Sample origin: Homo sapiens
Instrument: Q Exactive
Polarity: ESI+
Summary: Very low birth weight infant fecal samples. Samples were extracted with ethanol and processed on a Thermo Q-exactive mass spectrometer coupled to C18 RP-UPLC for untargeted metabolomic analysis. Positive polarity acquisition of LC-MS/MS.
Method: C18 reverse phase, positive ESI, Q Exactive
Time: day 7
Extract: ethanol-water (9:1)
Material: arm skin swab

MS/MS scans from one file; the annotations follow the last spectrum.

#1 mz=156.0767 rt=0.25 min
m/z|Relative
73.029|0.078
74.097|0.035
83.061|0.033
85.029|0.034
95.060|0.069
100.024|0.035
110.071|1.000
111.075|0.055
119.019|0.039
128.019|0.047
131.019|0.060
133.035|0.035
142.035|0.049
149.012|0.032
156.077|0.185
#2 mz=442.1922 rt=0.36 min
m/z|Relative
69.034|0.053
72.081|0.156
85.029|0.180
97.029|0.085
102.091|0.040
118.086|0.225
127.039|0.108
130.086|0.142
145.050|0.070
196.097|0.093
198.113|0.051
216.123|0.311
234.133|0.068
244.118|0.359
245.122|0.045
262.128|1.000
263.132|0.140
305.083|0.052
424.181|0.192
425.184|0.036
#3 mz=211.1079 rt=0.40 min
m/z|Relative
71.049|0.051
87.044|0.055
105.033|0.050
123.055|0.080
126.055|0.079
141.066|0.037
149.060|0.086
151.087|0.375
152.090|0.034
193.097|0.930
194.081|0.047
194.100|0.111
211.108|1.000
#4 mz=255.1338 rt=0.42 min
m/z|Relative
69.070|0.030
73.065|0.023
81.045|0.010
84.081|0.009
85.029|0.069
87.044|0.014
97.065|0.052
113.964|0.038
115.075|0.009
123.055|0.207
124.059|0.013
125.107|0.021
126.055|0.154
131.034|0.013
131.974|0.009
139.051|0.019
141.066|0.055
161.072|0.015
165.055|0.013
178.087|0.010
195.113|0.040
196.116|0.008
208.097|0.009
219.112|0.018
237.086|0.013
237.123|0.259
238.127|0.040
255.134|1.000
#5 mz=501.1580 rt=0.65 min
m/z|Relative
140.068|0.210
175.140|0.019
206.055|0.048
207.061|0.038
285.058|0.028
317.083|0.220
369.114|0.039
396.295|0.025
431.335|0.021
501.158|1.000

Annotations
1 (156.0767): Ion C6H10N3O2+, likely [M+H]+ of C6H9N3O2; structure open.
Possible structures for C6H9N3O2 [M+H]+ (probability): histidine, NC(Cc1c[nH]cn1)C(=O)O 0.35 | Cc1ncc(N)n1CC(=O)O (in silico) 0.08 | 3-Imidazolyl-alanine, NC(Cc1ncc[nH]1)C(=O)O 0.04 | none of these 0.53
Peak formulas, by exact mass: 73.029 = C3H5O2+ loss of C3H5N3 | 95.060 = C5H7N2+ loss of CH3NO2 | 110.071 = C5H8N3+ loss of CH2O2 | 156.077 = C6H10N3O2+ (precursor)
2 (442.1922): Ion C17H32NO12+, likely [M+H]+ of C17H31NO12; structure open.
Peak formulas, by exact mass: 69.034 = C4H5O+ | 72.081 = C4H10N+ | 85.029 = C4H5O2+ | 97.029 = C5H5O2+ | 102.091 = C5H12NO+ | 118.086 = C5H12NO2+ | 127.039 = C6H7O3+ | 130.086 = C6H12NO2+ | 145.050 = C6H9O4+ | 196.097 = C10H14NO3+ | 198.113 = C10H16NO3+ | 216.123 = C10H18NO4+ | 234.133 = C10H20NO5+ | 244.118 = C11H18NO5+ loss of C6H14O7 | 262.128 = C11H20NO6+ loss of C6H12O6 | 424.181 = C17H30NO11+ loss of H2O
3 (211.1079): Ion C10H15N2O3+, likely [M+H]+ of C10H14N2O3; structure open.
Possible structures for C10H14N2O3 [M+H]+ (probability): 3-[2-(oxolan-2-yl)-1H-imidazol-5-yl]propanoic acid, O=C(O)CCc1cnc(C2CCCO2)[nH]1 0.09 | CC(=O)CCn1cnc(CCC(=O)O)c1 (in silico) 0.03 | none of these 0.88
Peak formulas, by exact mass: 71.049 = C4H7O+ loss of C6H8N2O2 | 87.044 = C4H7O2+ loss of C6H8N2O | 105.033 = C7H5O+ loss of C3H10N2O2 | 123.055 = C6H7N2O+ loss of C4H8O2 | 126.055 = C6H8NO2+ loss of C4H7NO | 141.066 = C6H9N2O2+ loss of C4H6O | 149.060 = C9H9O2+ loss of CH6N2O | 151.087 = C8H11N2O+ loss of C2H4O2 | 193.097 = C10H13N2O2+ loss of H2O | 194.081 = C10H12NO3+ loss of NH3 | 211.108 = C10H15N2O3+ (precursor)
4 (255.1338): The ion is C12H19N2O4+.
Peak formulas, by exact mass: 69.070 = C5H9+ loss of C7H10N2O4 | 73.065 = C4H9O+ loss of C8H10N2O3 | 85.029 = C4H5O2+ loss of C8H14N2O2 | 87.044 = C4H7O2+ loss of C8H12N2O2 | 97.065 = C6H9O+ loss of C6H10N2O3 | 123.055 = C6H7N2O+ loss of C6H12O3 | 126.055 = C6H8NO2+ loss of C6H11NO2 | 131.034 = C5H7O4+ loss of C7H12N2 | 139.051 = C6H7N2O2+ loss of C6H12O2 | 141.066 = C6H9N2O2+ loss of C6H10O2 | 161.072 = C9H9N2O+ loss of C3H10O3 | 165.055 = C9H9O3+ loss of C3H10N2O | 195.113 = C10H15N2O2+ loss of C2H4O2 | 219.112 = C12H15N2O2+ loss of 2 H2O | 237.123 = C12H17N2O3+ loss of H2O | 255.134 = C12H19N2O4+ (precursor)
5 (501.1580): Ion C20H30NaO13+, likely [M+Na]+ of C20H30O13; structure open. Class: Organooxygen compounds.
Peak formulas, by exact mass: 206.055 = C9H11NaO4+• | 207.061 = C9H12NaO4+ | 285.058 = C10H14NaO8+ | 317.083 = C11H18NaO9+ loss of C9H12O4 | 369.114 = C15H22NaO9+ loss of C5H8O4 | 501.158 = C20H30NaO13+ (precursor)
